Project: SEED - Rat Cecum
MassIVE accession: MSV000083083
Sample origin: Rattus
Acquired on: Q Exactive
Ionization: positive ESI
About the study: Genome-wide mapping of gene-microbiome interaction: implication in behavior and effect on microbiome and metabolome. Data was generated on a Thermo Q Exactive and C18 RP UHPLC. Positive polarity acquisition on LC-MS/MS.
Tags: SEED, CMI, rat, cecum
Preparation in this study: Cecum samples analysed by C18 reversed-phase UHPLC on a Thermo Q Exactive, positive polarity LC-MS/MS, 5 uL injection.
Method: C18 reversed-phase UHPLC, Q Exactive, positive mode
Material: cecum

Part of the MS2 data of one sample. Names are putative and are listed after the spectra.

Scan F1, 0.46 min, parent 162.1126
mz[162.113] = 1000 <C7H16NO3+ precursor> | mz[139.983] = 73 | mz[132.043] = 49 | mz[115.131] = 47 | mz[103.039] = 309 <C4H7O3+ (C3H9N lost)> | mz[97.049] = 56 | mz[85.029] = 38 <C4H5O2+ (C3H11NO lost)> | mz[84.960] = 184 | mz[63.907] = 33 | mz[60.081] = 199 <C3H10N+> | mz[51.075] = 31
Scan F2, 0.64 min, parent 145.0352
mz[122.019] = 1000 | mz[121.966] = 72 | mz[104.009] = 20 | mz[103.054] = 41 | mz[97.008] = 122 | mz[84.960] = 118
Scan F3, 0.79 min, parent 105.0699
mz[105.070] = 1000 <C8H9+ precursor> | mz[103.054] = 208 | mz[97.008] = 66 | mz[95.049] = 24 | mz[86.956] = 6 | mz[79.054] = 235 <C6H7+ (C2H2 lost)> | mz[61.997] = 5 | mz[58.066] = 7 | mz[53.039] = 65 <C4H5+ (C4H4 lost)>
Scan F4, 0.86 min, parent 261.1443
mz[198.112] = 103 <C10H16NO3+ (CH5NO2 lost)> | mz[132.102] = 488 <C6H14NO2+> | mz[86.097] = 1000 <C5H12N+> | mz[84.045] = 172 <C4H6NO+> | mz[52.976] = 56
Scan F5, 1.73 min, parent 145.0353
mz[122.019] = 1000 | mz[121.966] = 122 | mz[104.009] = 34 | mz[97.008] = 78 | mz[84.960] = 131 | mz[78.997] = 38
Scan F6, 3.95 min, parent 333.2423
mz[333.242] = 1000 <C21H33O3+ precursor> | mz[329.246] = 56 | mz[315.230] = 86 | mz[297.221] = 98 <C21H29O+ (2 H2O lost)> | mz[267.213] = 51 | mz[183.102] = 54 <C10H15O3+> | mz[155.990] = 56 | mz[149.133] = 56 <C11H17+> | mz[147.117] = 85 <C11H15+> | mz[145.101] = 62 <C11H13+> | mz[135.117] = 56 <C10H15+> | mz[133.102] = 75 <C10H13+> | mz[121.101] = 77 <C9H13+> | mz[119.085] = 51 <C9H11+> | mz[109.101] = 62 <C8H13+> | mz[107.085] = 100 <C8H11+> | mz[105.070] = 63 <C8H9+> | mz[95.086] = 185 <C7H11+> | mz[93.070] = 65 <C7H9+> | mz[81.070] = 103 <C6H9+> | mz[79.054] = 63 <C6H7+> | mz[79.027] = 43 | mz[61.996] = 43 | mz[60.044] = 36
Scan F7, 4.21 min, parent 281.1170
mz[281.117] = 188 <C18H17O3+ precursor> | mz[263.106] = 154 <C18H15O2+ (H2O lost)> | mz[245.096] = 58 <C18H13O+ (2 H2O lost)> | mz[149.060] = 97 <C9H9O2+> | mz[134.068] = 38 | mz[133.065] = 1000 <C9H9O+> | mz[107.049] = 65 <C7H7O+> | mz[105.070] = 31
Scan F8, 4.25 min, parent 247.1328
mz[247.133] = 690 <C15H19O3+ precursor> | mz[229.122] = 923 <C15H17O2+ (H2O lost)> | mz[211.112] = 100 <C15H15O+ (2 H2O lost)> | mz[204.110] = 58 | mz[203.107] = 1000 <C13H15O2+ (C2H4O lost)> | mz[201.127] = 76 <C14H17O+ (CH2O2 lost)> | mz[191.106] = 187 <C12H15O2+ (C3H4O lost)> | mz[190.936] = 44 | mz[187.149] = 66 | mz[187.112] = 88 <C13H15O+ (C2H4O2 lost)> | mz[175.112] = 96 <C12H15O+ (C3H4O2 lost)> | mz[159.116] = 67 <C12H15+ (C3H4O3 lost)> | mz[151.075] = 788 <C9H11O2+ (C6H8O lost)> | mz[135.080] = 48 <C9H11O+> | mz[133.065] = 55 <C9H9O+> | mz[109.065] = 109 <C7H9O+> | mz[99.053] = 46 | mz[98.118] = 42 | mz[97.065] = 49 <C6H9O+> | mz[85.065] = 72 <C5H9O+> | mz[81.070] = 237 <C6H9+> | mz[67.055] = 53 <C5H7+>
Scan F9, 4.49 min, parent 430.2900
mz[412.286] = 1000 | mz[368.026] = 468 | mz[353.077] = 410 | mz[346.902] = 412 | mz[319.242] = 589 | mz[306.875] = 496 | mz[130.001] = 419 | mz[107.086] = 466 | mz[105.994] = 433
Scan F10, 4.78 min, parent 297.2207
mz[297.221] = 1000 <C21H29O+ precursor> | mz[279.210] = 173 | mz[255.210] = 62 | mz[253.193] = 82 | mz[241.158] = 97 <C17H21O+ (C4H8 lost)> | mz[239.179] = 94 <C18H23+ (C3H6O lost)> | mz[232.928] = 75 | mz[227.143] = 57 <C16H19O+ (C5H10 lost)> | mz[223.148] = 81 <C17H19+ (C4H10O lost)> | mz[211.148] = 44 <C16H19+ (C5H10O lost)> | mz[209.133] = 45 <C16H17+ (C5H12O lost)> | mz[199.148] = 26 <C15H19+ (C6H10O lost)> | mz[197.132] = 82 <C15H17+> | mz[189.127] = 49 <C13H17O+> | mz[187.148] = 24 <C14H19+> | mz[187.111] = 23 <C13H15O+> | mz[185.132] = 66 <C14H17+> | mz[183.117] = 81 <C14H15+> | mz[173.132] = 62 <C13H17+> | mz[171.117] = 177 <C13H15+> | mz[169.100] = 47 <C13H13+> | mz[161.132] = 24 <C12H17+> | mz[159.117] = 73 <C12H15+> | mz[157.101] = 88 <C12H13+> | mz[145.101] = 63 <C11H13+> | mz[143.085] = 23 <C11H11+> | mz[133.101] = 53 <C10H13+> | mz[131.085] = 47 <C10H11+> | mz[121.101] = 105 <C9H13+> | mz[119.085] = 47 <C9H11+> | mz[109.101] = 76 <C8H13+> | mz[107.085] = 71 <C8H11+> | mz[105.070] = 54 <C8H9+> | mz[95.085] = 127 <C7H11+> | mz[85.065] = 129 <C5H9O+> | mz[81.070] = 47 <C6H9+>
Scan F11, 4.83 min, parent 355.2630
mz[355.263] = 1000 <C24H35O2+ precursor> | mz[337.252] = 87 <C24H33O+ (H2O lost)> | mz[213.163] = 101 <C16H21+> | mz[199.148] = 57 <C15H19+> | mz[193.122] = 59 <C12H17O2+> | mz[173.133] = 70 <C13H17+> | mz[161.133] = 102 <C12H17+> | mz[159.117] = 231 <C12H15+> | mz[147.116] = 159 <C11H15+> | mz[145.101] = 82 <C11H13+> | mz[130.115] = 45 | mz[121.101] = 51 <C9H13+> | mz[119.086] = 52 <C9H11+> | mz[107.086] = 67 <C8H11+> | mz[95.085] = 53 <C7H11+> | mz[93.070] = 45 <C7H9+> | mz[81.070] = 74 <C6H9+>
Scan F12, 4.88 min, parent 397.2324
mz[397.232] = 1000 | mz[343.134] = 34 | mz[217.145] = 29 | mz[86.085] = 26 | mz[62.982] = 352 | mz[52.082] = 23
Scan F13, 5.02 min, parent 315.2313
mz[315.231] = 1000 <C21H31O2+ precursor> | mz[297.220] = 260 <C21H29O+ (H2O lost)> | mz[297.191] = 33 | mz[273.222] = 58 | mz[255.211] = 239 <C19H27+ (C2H4O2 lost)> | mz[253.196] = 125 <C19H25+ (C2H6O2 lost)> | mz[227.180] = 41 <C17H23+ (C4H8O2 lost)> | mz[219.139] = 38 <C14H19O2+ (C7H12 lost)> | mz[213.164] = 42 <C16H21+> | mz[199.148] = 112 <C15H19+> | mz[187.148] = 165 <C14H19+> | mz[185.132] = 45 <C14H17+> | mz[175.148] = 121 <C13H19+> | mz[173.132] = 165 <C13H17+> | mz[171.117] = 43 <C13H15+> | mz[163.148] = 58 <C12H19+> | mz[161.133] = 150 <C12H17+> | mz[159.117] = 176 <C12H15+> | mz[157.101] = 57 <C12H13+> | mz[153.092] = 41 <C9H13O2+> | mz[149.133] = 34 <C11H17+> | mz[147.117] = 228 <C11H15+> | mz[145.101] = 134 <C11H13+> | mz[135.117] = 47 <C10H15+> | mz[133.101] = 169 <C10H13+> | mz[131.085] = 53 <C10H11+> | mz[124.981] = 31 | mz[121.101] = 158 <C9H13+> | mz[119.085] = 131 <C9H11+> | mz[109.101] = 72 <C8H13+> | mz[107.085] = 194 <C8H11+> | mz[105.070] = 46 <C8H9+> | mz[95.085] = 244 <C7H11+> | mz[93.070] = 55 <C7H9+> | mz[85.065] = 202 <C5H9O+> | mz[81.070] = 138 <C6H9+>
Scan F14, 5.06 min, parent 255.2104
mz[255.210] = 1000 <C19H27+ precursor> | mz[250.938] = 55 | mz[232.928] = 57 | mz[213.163] = 64 <C16H21+ (C3H6 lost)> | mz[204.934] = 49 | mz[199.148] = 173 <C15H19+ (C4H8 lost)> | mz[195.136] = 40 | mz[185.133] = 63 <C14H17+ (C5H10 lost)> | mz[159.118] = 47 | mz[157.100] = 30 | mz[147.117] = 72 <C11H15+> | mz[145.101] = 68 <C11H13+> | mz[133.100] = 37 <C10H13+> | mz[109.101] = 73 <C8H13+> | mz[95.086] = 44 <C7H11+> | mz[81.070] = 30 <C6H9+>
Scan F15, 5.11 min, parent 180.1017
mz[180.102] = 1000 <C10H14NO2+ precursor> | mz[163.112] = 19 | mz[162.091] = 70 <C10H12NO+ (H2O lost)> | mz[156.970] = 34 | mz[148.961] = 5 | mz[140.068] = 18 | mz[139.987] = 19 | mz[138.959] = 12 | mz[138.091] = 157 <C8H12NO+ (C2H2O lost)> | mz[136.112] = 38 <C9H14N+ (CO2 lost)> | mz[134.096] = 23 <C9H12N+ (CH2O2 lost)> | mz[134.012] = 16 | mz[121.101] = 78 <C9H13+ (CHNO2 lost)> | mz[121.089] = 91 <C8H11N+•> | mz[120.081] = 121 <C8H10N+ (C2H4O2 lost)> | mz[119.086] = 19 <C9H11+ (CH3NO2 lost)> | mz[116.972] = 78 | mz[116.002] = 14 | mz[113.963] = 15 | mz[110.096] = 29 <C7H12N+ (C3H2O2 lost)> | mz[97.991] = 27 | mz[93.070] = 10 <C7H9+ (C3H5NO2 lost)> | mz[90.948] = 11 | mz[72.937] = 13 | mz[56.965] = 74
Scan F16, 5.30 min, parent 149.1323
mz[149.132] = 1000 <C11H17+ precursor> | mz[131.085] = 35 | mz[121.101] = 223 <C9H13+ (C2H4 lost)> | mz[121.029] = 122 | mz[107.086] = 444 <C8H11+ (C3H6 lost)> | mz[93.070] = 723 <C7H9+ (C4H8 lost)> | mz[91.055] = 46 <C7H7+ (C4H10 lost)> | mz[81.070] = 222 <C6H9+ (C5H8 lost)> | mz[81.066] = 34 | mz[79.055] = 118 <C6H7+ (C5H10 lost)> | mz[69.070] = 67 <C5H9+ (C6H8 lost)> | mz[67.055] = 30 <C5H7+ (C6H10 lost)> | mz[55.055] = 23
Scan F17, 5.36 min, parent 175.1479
mz[175.148] = 1000 <C13H19+ precursor> | mz[151.938] = 206 | mz[147.117] = 205 <C11H15+ (C2H4 lost)> | mz[142.052] = 43 | mz[133.927] = 63 | mz[133.101] = 231 <C10H13+ (C3H6 lost)> | mz[119.085] = 271 <C9H11+ (C4H8 lost)> | mz[116.143] = 57 | mz[107.086] = 57 <C8H11+ (C5H8 lost)> | mz[105.070] = 105 <C8H9+ (C5H10 lost)> | mz[95.085] = 58 <C7H11+ (C6H8 lost)> | mz[93.070] = 92 <C7H9+ (C6H10 lost)> | mz[92.900] = 83 | mz[81.070] = 117 <C6H9+ (C7H10 lost)>
Scan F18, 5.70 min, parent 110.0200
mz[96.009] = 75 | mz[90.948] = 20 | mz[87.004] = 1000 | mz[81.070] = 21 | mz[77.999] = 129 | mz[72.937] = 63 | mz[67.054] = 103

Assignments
F1 (162.1126): Ion formula C7H16NO3+; adduct and structure open.
F2 (145.0352): Not annotated.
F3 (105.0699): Ion formula C8H9+; adduct and structure open. Confidence 1.00.
F4 (261.1443): Likely formula C11H20N2O5 ([M+H]+, ion C11H21N2O5+). Class: Carboxylic acids and derivatives.
Ranked candidates for C11H20N2O5 [M+H]+: gamma-Glutamylleucine, CC(C)CC(NC(=O)CCC(N)C(=O)O)C(=O)O, p=19% | gamma-Glu-Ile, CCC(C)C(NC(=O)CCC(N)C(=O)O)C(=O)O, p=11% | Glu-Leu, CC(C)CC(NC(=O)C(N)CCC(=O)O)C(=O)O, p=9% | something else, p=61%
F5 (145.0353): Unknown.
F6 (333.2423): Ion formula C21H33O3+; adduct and structure open. Class: Steroids and steroid derivatives. Confidence 1.00.
Ranked candidates for C21H32O3 [M+H]+: 5beta-dihydrodeoxycorticosterone, CC12CCC(=O)CC1CCC1C2CCC2(C)C(C(=O)CO)CCC12, p=19% | oxymetholone, CC12CC(=CO)C(=O)CC1CCC1C2CCC2(C)C1CCC2(C)O, p=11% | C#CC1(O)CCC2C3CCC4CC(O)C(O)CC4(C)C3CCC21C, p=7% | Alfaxalone, CC(=O)C1CCC2C3CCC4CC(O)CCC4(C)C3C(=O)CC12C, p=6% | COC(=O)C1CCC2C3CCC4CC(O)CCC4(C)C3C=CC12C, p=5% | something else, p=52%
F7 (281.1170): Ion formula C18H17O3+; adduct and structure open. Class: Furanoid lignans.
Ranked candidates for C18H18O4 [M+H-H2O]+: Enterolactone, O=C1OCC(Cc2cccc(O)c2)C1Cc1cccc(O)c1, p=30% | something else, p=70%
F8 (247.1328): Ion formula C15H19O3+; adduct and structure open. Class: Benzopyrans. Confidence 1.00.
F9 (430.2900): Not annotated.
F10 (297.2207): Ion formula C21H29O+; adduct and structure open. Class: Steroids and steroid derivatives.
F11 (355.2630): Ion formula C24H35O2+; adduct and structure open. Class: Steroids and steroid derivatives. Confidence 1.00.
F12 (397.2324): Unknown.
F13 (315.2313): Ion formula C21H31O2+; adduct and structure open. Class: Steroids and steroid derivatives. Confidence 1.00.
Ranked candidates: 5beta-pregn-11-ene-3,20-dione, CC(=O)C1CCC2C3CCC4CC(=O)CCC4(C)C3C=CC12C as [M+H]+, p=37% | 5beta-dihydrodeoxycorticosterone, CC12CCC(=O)CC1CCC1C2CCC2(C)C(C(=O)CO)CCC12 as [M+H-H2O]+, p=4% | something else, p=59%
F14 (255.2104): Ion formula C19H27+; adduct and structure open.
F15 (180.1017): Ion formula C10H14NO2+; adduct and structure open.
F16 (149.1323): Ion formula C11H17+; adduct and structure open.
F17 (175.1479): Ion formula C13H19+; adduct and structure open.
F18 (110.0200): Not annotated.
